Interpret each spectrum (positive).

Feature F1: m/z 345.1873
163.0711 74
164.0729 6
177.0870 100 C7H9N6+ (C6H16O5 lost)
178.0892 9
207.0976 93
208.1015 9
239.1243 28 C9H15N6O2+ (C4H10O3 lost)
253.1394 5 C10H17N6O2+ (C3H8O3 lost)
269.1348 41
283.1502 23 C11H19N6O3+ (C2H6O2 lost)
Interpretation: The ion is C13H25N6O5+. Another ion of the same compound would help confirm this. (p = 0.95). Eluted at 4.6 min.

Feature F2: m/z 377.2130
163.0722 36 C6H7N6+
177.0866 100
178.0910 10
207.0969 93
239.1228 18 C8H19N2O6+ (C6H10N4 lost)
269.1345 48 C12H19N3O4+•
283.1517 52 C13H21N3O4+•
315.1737 9
345.1859 32
346.1903 9
Interpretation: [M+H]+ of C14H28N6O6; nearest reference COCN(CO)c1nc(N(COC)COC)nc(N(COC)COC)n1, or a close isomer. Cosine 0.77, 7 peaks. Eluted at 4.9 min.

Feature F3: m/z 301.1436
79.0526 13
107.0842 5 C8H11+ (C10H10O4 lost)
133.0631 19 C9H9O+ (C9H12O3 lost)
151.0740 100 C9H11O2+ (C9H10O2 lost)
152.0781 10
299.2683 21
Interpretation: The ion is C18H21O4+. (p = 0.99). Eluted at 5.3 min.

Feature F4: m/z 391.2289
177.0869 73 C7H9N6+
178.0896 6
207.0974 69 C8H11N6O+ (C7H20O5 lost)
208.0989 5
253.1381 4 C9H21N2O6+ (C6H10N4 lost)
283.1499 100 C13H21N3O4+•
284.1526 11
359.2019 36 C14H27N6O5+ (CH4O lost)
360.2042 6
389.2495 39
Interpretation: Level 2: Hexa(methoxymethyl)melamine | C15H30N6O6 | [M+H]+ | COCN(COC)c1nc(N(COC)COC)nc(N(COC)COC)n1. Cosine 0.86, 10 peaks. Eluted at 5.0 min.

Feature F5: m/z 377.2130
163.0698 43 C5H11N2O4+
177.0867 100
178.0904 10
207.0979 81 C8H11N6O+ (C6H18O5 lost)
225.0437 12
239.1219 22 C8H19N2O6+ (C6H10N4 lost)
269.1346 47 C12H19N3O4+•
283.1488 54 C11H19N6O3+ (C3H10O3 lost)
315.1759 9
345.1880 33
Interpretation: C14H28N6O6, [M+H]+: COCN(CO)c1nc(N(COC)COC)nc(N(COC)COC)n1 or an isomer (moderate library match). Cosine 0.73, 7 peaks. Eluted at 5.2 min.

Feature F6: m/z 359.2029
163.0688 2
177.0863 76
178.0874 5
207.0966 100 C7H15N2O5+ (C7H12N4 lost)
208.0992 6
253.1387 3
283.1508 83 C13H21N3O4+•
284.1526 7
357.2214 3
359.1979 2 precursor
Interpretation: The ion is C14H27N6O5+. Class: Organonitrogen compounds. (p = 0.97). Eluted at 5.1 min.
Structure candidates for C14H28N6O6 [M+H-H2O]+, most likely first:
- COCN(CO)c1nc(N(COC)COC)nc(N(COC)COC)n1 (0.30)
- not listed (0.70)

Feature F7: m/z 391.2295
177.0870 77 C7H9N6+
178.0897 6
207.0978 65 C8H11N6O+ (C7H20O5 lost)
208.1003 5
253.1395 4
283.1505 100 C13H21N3O4+•
284.1532 13
359.2031 39
360.2054 7
377.2130 4 C14H29N6O6+ (CH2 lost)
Interpretation: Level 2: Hexa(methoxymethyl)melamine | C15H30N6O6 | [M+H]+ | COCN(COC)c1nc(N(COC)COC)nc(N(COC)COC)n1. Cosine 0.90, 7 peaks. Eluted at 5.3 min.

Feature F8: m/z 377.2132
163.0715 47 C6H7N6+
177.0862 100
195.1000 13
207.0974 91 C8H11N6O+ (C6H18O5 lost)
239.1235 25
269.1355 56 C12H19N3O4+•
283.1515 50 C13H21N3O4+•
315.1788 8
345.1855 40
346.1913 11
Interpretation: Level 3: C14H28N6O6 | [M+H]+ | COCN(CO)c1nc(N(COC)COC)nc(N(COC)COC)n1 or isomer. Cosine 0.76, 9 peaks. Eluted at 4.9 min.

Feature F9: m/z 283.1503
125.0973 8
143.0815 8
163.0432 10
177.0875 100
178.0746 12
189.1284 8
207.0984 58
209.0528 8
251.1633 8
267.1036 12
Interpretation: No annotation. Eluted at 5.0 min.

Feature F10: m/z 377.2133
163.0721 41 C6H7N6+
177.0862 100
178.0890 12
207.0973 87 C8H11N6O+ (C6H18O5 lost)
239.1237 31 C11H17N3O3+•
253.1445 9
269.1360 48 C12H19N3O4+•
283.1495 45 C11H19N6O3+ (C3H10O3 lost)
315.1736 9
345.1888 43
Interpretation: Level 3: C14H28N6O6 | [M+H]+ | COCN(CO)c1nc(N(COC)COC)nc(N(COC)COC)n1 or isomer. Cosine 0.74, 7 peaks. Eluted at 5.2 min.

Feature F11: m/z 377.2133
163.0718 30 C6H7N6+
177.0870 83 C7H9N6+
207.0974 100 C8H11N6O+ (C6H18O5 lost)
239.1249 29 C11H17N3O3+•
269.1342 62 C12H19N3O4+•
283.1499 74 C11H19N6O3+ (C3H10O3 lost)
284.1499 11
315.1780 16
345.1861 49
346.1910 10
Interpretation: Level 3: C14H28N6O6 | [M+H]+ | COCN(CO)c1nc(N(COC)COC)nc(N(COC)COC)n1 or isomer. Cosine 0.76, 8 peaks. Eluted at 4.4 min.

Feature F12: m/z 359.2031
177.0872 100 C7H9N6+ (C7H18O5 lost)
178.0890 9
207.0976 78
208.1000 7
253.1402 4
283.1502 49 C11H19N6O3+ (C3H8O2 lost)
284.1530 7
Interpretation: The ion is C14H27N6O5+. Class: Organonitrogen compounds. (p = 0.97). Eluted at 5.3 min.
Structure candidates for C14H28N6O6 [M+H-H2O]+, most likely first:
- COCN(CO)c1nc(N(COC)COC)nc(N(COC)COC)n1 (0.30)
- not listed (0.70)

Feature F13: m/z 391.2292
177.0867 75
178.0883 6
207.0977 62 C8H11N6O+ (C7H20O5 lost)
208.0988 6
283.1500 100 C13H21N3O4+•
284.1533 12
359.2027 39 C14H27N6O5+ (CH4O lost)
360.2075 4
377.2143 7
389.2494 37
Interpretation: C15H30N6O6, seen as [M+H]+. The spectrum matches Hexa(methoxymethyl)melamine, COCN(COC)c1nc(N(COC)COC)nc(N(COC)COC)n1 (MSI level 2). Class: Organic nitrogen compounds > Organonitrogen compounds. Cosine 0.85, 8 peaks. Eluted at 5.0 min.

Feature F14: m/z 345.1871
163.0711 69
177.0861 77 C6H13N2O4+ (C7H12N4O lost)
178.0890 13
207.0971 100 C7H15N2O5+ (C6H10N4 lost)
208.1029 8
239.1224 30 C9H15N6O2+ (C4H10O3 lost)
269.1352 44 C12H19N3O4+•
270.1342 9
283.1498 29 C11H19N6O3+ (C2H6O2 lost)
284.1571 7
Interpretation: The ion is C13H25N6O5+. Another ion of the same compound would help confirm this. (p = 0.95). Eluted at 4.7 min.

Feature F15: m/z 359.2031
177.0868 100 C7H9N6+ (C7H18O5 lost)
178.0894 6
207.0972 75
208.1019 9
253.1381 8 C10H17N6O2+ (C4H10O3 lost)
283.1501 62 C11H19N6O3+ (C3H8O2 lost)
284.1534 7
Interpretation: The ion is C14H27N6O5+. Class: Organonitrogen compounds. (p = 0.97). Eluted at 5.1 min.
Structure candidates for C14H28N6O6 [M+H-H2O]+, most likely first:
- COCN(CO)c1nc(N(COC)COC)nc(N(COC)COC)n1 (0.30)
- not listed (0.70)

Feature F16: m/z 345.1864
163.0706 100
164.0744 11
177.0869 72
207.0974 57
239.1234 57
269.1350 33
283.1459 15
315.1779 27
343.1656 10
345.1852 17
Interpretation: No confident match or formula. Eluted at 4.4 min.

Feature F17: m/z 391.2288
177.0872 100 C7H9N6+
178.0899 9
207.0976 79 C8H11N6O+ (C7H20O5 lost)
208.0995 5
253.1403 6
283.1497 90 C13H21N3O4+•
284.1555 9
301.1566 7
359.2026 28 C14H27N6O5+ (CH4O lost)
389.2491 33
Interpretation: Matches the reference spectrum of Hexa(methoxymethyl)melamine. Formula C15H30N6O6, ion [M+H]+, structure COCN(COC)c1nc(N(COC)COC)nc(N(COC)COC)n1. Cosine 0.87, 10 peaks. Eluted at 4.9 min.

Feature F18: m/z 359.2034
177.0871 100 C7H9N6+ (C7H18O5 lost)
178.0899 8
207.0978 92 C10H13N3O2+•
208.1012 9
253.1392 4 C10H17N6O2+ (C4H10O3 lost)
283.1502 62 C11H19N6O3+ (C3H8O2 lost)
284.1523 8
Interpretation: The ion is C14H27N6O5+. Class: Organonitrogen compounds. (p = 0.97). Eluted at 5.3 min.
Structure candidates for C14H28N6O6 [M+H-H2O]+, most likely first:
- COCN(CO)c1nc(N(COC)COC)nc(N(COC)COC)n1 (0.30)
- not listed (0.70)

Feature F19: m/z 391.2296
177.0872 67 C7H9N6+
178.0893 5
207.0979 61 C8H11N6O+ (C7H20O5 lost)
208.1003 5
283.1505 100 C13H21N3O4+•
284.1538 12
301.1609 4
359.2032 36
360.2054 6
377.2136 6
Interpretation: Level 2: Hexa(methoxymethyl)melamine | C15H30N6O6 | [M+H]+ | COCN(COC)c1nc(N(COC)COC)nc(N(COC)COC)n1. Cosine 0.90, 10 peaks. Eluted at 5.1 min.

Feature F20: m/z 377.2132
163.0709 34
177.0869 92 C7H9N6+
207.0977 100 C8H11N6O+ (C6H18O5 lost)
239.1236 36
269.1346 95 C12H19N3O4+•
283.1502 89 C11H19N6O3+ (C3H10O3 lost)
315.1749 16
345.1855 64
346.1871 12
363.1957 14
Interpretation: C14H28N6O6, [M+H]+: n1c(N(CO)COC)nc(N(COC)COC)nc1N(COC)COC or an isomer (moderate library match). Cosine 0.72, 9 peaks. Eluted at 4.4 min.

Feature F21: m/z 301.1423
79.0532 10 C6H7+
105.0316 4
107.0842 4 C8H11+ (C10H10O4 lost)
123.0432 3
133.0632 15 C9H9O+ (C9H12O3 lost)
134.0656 3
151.0737 100 C9H11O2+ (C9H10O2 lost)
152.0761 10
299.2663 10
301.1406 5 precursor
Interpretation: The ion is C18H21O4+. Class: Benzene and substituted derivatives. (p = 0.99). Eluted at 5.2 min.

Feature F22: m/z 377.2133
163.0702 36 C5H11N2O4+
177.0875 100 C7H9N6+
207.0985 81 C10H13N3O2+•
208.1021 13
239.1214 41 C8H19N2O6+ (C6H10N4 lost)
269.1337 44
283.1516 67 C13H21N3O4+•
301.1590 10 C11H21N6O4+ (C3H8O2 lost)
315.1769 14
345.1854 40
Interpretation: C14H28N6O6, [M+H]+: COCN(CO)c1nc(N(COC)COC)nc(N(COC)COC)n1 or an isomer (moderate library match). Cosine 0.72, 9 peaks. Eluted at 5.2 min.

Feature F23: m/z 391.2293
177.0871 62 C7H9N6+
178.0896 5
207.0978 63 C8H11N6O+ (C7H20O5 lost)
208.0999 5
283.1504 100 C13H21N3O4+•
284.1530 13
301.1605 4 C11H21N6O4+ (C4H10O2 lost)
359.2024 36 C14H27N6O5+ (CH4O lost)
360.2061 6
377.2147 7
Interpretation: Level 2: Hexa(methoxymethyl)melamine | C15H30N6O6 | [M+H]+ | COCN(COC)c1nc(N(COC)COC)nc(N(COC)COC)n1. Compound class: Organonitrogen compounds. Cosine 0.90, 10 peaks. Eluted at 5.1 min.

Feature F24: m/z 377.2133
163.0721 39 C6H7N6+
177.0867 100 C7H9N6+
207.0977 98 C8H11N6O+ (C6H18O5 lost)
239.1246 24 C11H17N3O3+•
269.1348 62 C12H19N3O4+•
270.1385 8
283.1508 69 C13H21N3O4+•
284.1537 11
315.1761 17
345.1870 51
Interpretation: [M+H]+ of C14H28N6O6; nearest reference COCN(CO)c1nc(N(COC)COC)nc(N(COC)COC)n1, or a close isomer. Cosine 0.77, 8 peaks. Eluted at 4.5 min.

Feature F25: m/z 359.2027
109.0995 2
177.0868 100 C7H9N6+ (C7H18O5 lost)
178.0898 13
207.0981 76 C10H13N3O2+•
208.1033 7
283.1487 60 C11H19N6O3+ (C3H8O2 lost)
284.1539 6
329.1909 2
357.1190 3
357.2218 2
Interpretation: The ion is C14H27N6O5+. (p = 0.97). Eluted at 5.0 min.
Structure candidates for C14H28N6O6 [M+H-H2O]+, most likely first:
- COCN(CO)c1nc(N(COC)COC)nc(N(COC)COC)n1 (0.30)
- not listed (0.70)

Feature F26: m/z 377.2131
163.0709 29
177.0869 100 C7H9N6+
207.0959 62 C7H15N2O5+ (C7H14N4O lost)
208.0968 8
225.0431 8
239.1223 19 C8H19N2O6+ (C6H10N4 lost)
269.1336 15
283.1505 27
345.1871 28
375.1048 9
Interpretation: Level 3: C14H28N6O6 | [M+H]+ | COCN(CO)c1nc(N(COC)COC)nc(N(COC)COC)n1 or isomer. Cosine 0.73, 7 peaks. Eluted at 5.2 min.

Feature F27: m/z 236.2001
105.0802 5
149.1002 8
161.1369 6
163.0713 8
163.1098 8 C11H15O+ (C4H11N lost)
191.1419 100 C13H19O+ (C2H7N lost)
192.1445 6
206.0767 5
218.1501 8
236.1996 70 precursor
Interpretation: The ion is C15H26NO+. (p = 0.98). Eluted at 5.1 min.

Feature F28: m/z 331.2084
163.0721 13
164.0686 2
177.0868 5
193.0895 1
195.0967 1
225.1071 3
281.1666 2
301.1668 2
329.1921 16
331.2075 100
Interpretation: Unknown. Eluted at 4.4 min.

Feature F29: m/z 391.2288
177.0865 96
178.0865 10
207.0971 80
208.0973 10
283.1505 100 C13H21N3O4+•
284.1517 10
359.2017 32 C14H27N6O5+ (CH4O lost)
360.2041 7
389.1953 5
389.2502 45
Interpretation: C15H30N6O6, [M+H]+: Hexa(methoxymethyl)melamine or an isomer (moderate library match). COCN(COC)c1nc(N(COC)COC)nc(N(COC)COC)n1. Class: Organic nitrogen compounds > Organonitrogen compounds. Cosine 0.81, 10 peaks. Eluted at 4.9 min.

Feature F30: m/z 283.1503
105.0336 5 C7H5O+ (C4H14N6O2 lost)
148.0633 3
162.0594 3
177.0867 100 C7H9N6+ (C4H10O3 lost)
178.0901 8
207.0968 73 C8H11N6O+ (C3H8O2 lost)
208.1021 7
253.1394 5 C10H17N6O2+ (CH2O lost)
267.0972 4
283.1541 12
Interpretation: The ion is C11H19N6O3+. Possibly formed in the source. (p = 0.93). Eluted at 4.7 min.

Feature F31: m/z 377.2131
163.0710 44
177.0867 86
207.0973 100 C8H11N6O+ (C6H18O5 lost)
208.1001 9
239.1233 34
269.1337 75
283.1504 81
284.1533 10
315.1769 15
345.1866 56
Interpretation: Level 3: C14H28N6O6 | [M+H]+ | COCN(CO)c1nc(N(COC)COC)nc(N(COC)COC)n1 or isomer. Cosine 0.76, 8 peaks. Eluted at 4.7 min.

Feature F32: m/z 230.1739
111.0861 5
149.1306 16 C11H17+ (CH7NO3 lost)
166.1543 5
167.1417 4 C11H19O+ (CH5NO2 lost)
177.1278 10
194.1448 4
212.1622 100 C12H22NO2+ (H2O lost)
213.1669 22
225.0447 4
230.1716 13 precursor
Interpretation: The ion is C12H24NO3+. (p = 0.99). Eluted at 5.1 min.

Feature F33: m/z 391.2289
177.0869 70 C7H9N6+
178.0887 4
207.0977 60 C8H11N6O+ (C7H20O5 lost)
208.1008 5
283.1502 100 C13H21N3O4+•
284.1531 13
359.2028 36 C14H27N6O5+ (CH4O lost)
360.2054 7
377.2155 7
389.2498 38
Interpretation: [M+H]+ of C15H30N6O6. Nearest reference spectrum Hexa(methoxymethyl)melamine, COCN(COC)c1nc(N(COC)COC)nc(N(COC)COC)n1; the fit is partial, so an isomer is as likely. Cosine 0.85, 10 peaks. Eluted at 5.0 min.

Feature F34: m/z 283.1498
161.1378 2
177.0874 100 C7H9N6+ (C4H10O3 lost)
178.0901 10
207.0966 89 C8H11N6O+ (C3H8O2 lost)
208.1009 6
210.1870 3
253.1419 7
265.1370 3
267.1028 2
283.1504 12 precursor
Interpretation: The ion is C11H19N6O3+. Possibly formed in the source. (p = 0.93). Eluted at 5.2 min.

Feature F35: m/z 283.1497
105.0312 18 C5H3N3+•
177.0869 94 C7H9N6+ (C4H10O3 lost)
178.0834 15 C8H10N4O+•
193.0685 11
199.0440 12
207.0986 100 C10H13N3O2+•
208.1019 27
253.1387 21 C10H17N6O2+ (CH2O lost)
265.1793 16
283.1509 34 precursor
Interpretation: The ion is C11H19N6O3+. Possibly formed in the source. (p = 0.91). Eluted at 4.7 min.

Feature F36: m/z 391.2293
177.0869 71 C7H9N6+
178.0896 6
207.0975 66 C8H11N6O+ (C7H20O5 lost)
208.0987 7
283.1503 100 C13H21N3O4+•
284.1517 12
359.2023 38 C14H27N6O5+ (CH4O lost)
360.2089 7
377.2135 8
389.2506 29
Interpretation: Hexa(methoxymethyl)melamine, C15H30N6O6, [M+H]+, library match (level 2). SMILES COCN(COC)c1nc(N(COC)COC)nc(N(COC)COC)n1. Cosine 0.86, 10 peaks. Eluted at 5.0 min.

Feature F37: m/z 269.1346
103.0604 8
105.0328 9
163.0722 100 C6H7N6+ (C4H10O3 lost)
164.0701 10
177.0883 71 C9H11N3O+•
196.1658 10
207.0970 78 C8H11N6O+ (C2H6O2 lost)
239.1197 16
239.2112 9
269.1361 30 precursor
Interpretation: The ion is C10H17N6O3+. Possibly formed in the source. (p = 0.91). Eluted at 4.7 min.

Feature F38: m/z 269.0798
105.0334 100 C7H5O+ (C9H8O3 lost)
147.0795 10
163.0695 15
169.0866 11
207.0312 12
225.0415 29
243.0528 39
251.0683 96 C16H11O3+ (H2O lost)
266.0680 12
269.0784 33 precursor
Interpretation: The ion is C16H13O4+. (p = 0.96). Eluted at 5.3 min.

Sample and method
Study organism: Sediment community
Instrument: maXis
This injection: material: sediment extract; extract: ethyl acetate; method: maXis
Data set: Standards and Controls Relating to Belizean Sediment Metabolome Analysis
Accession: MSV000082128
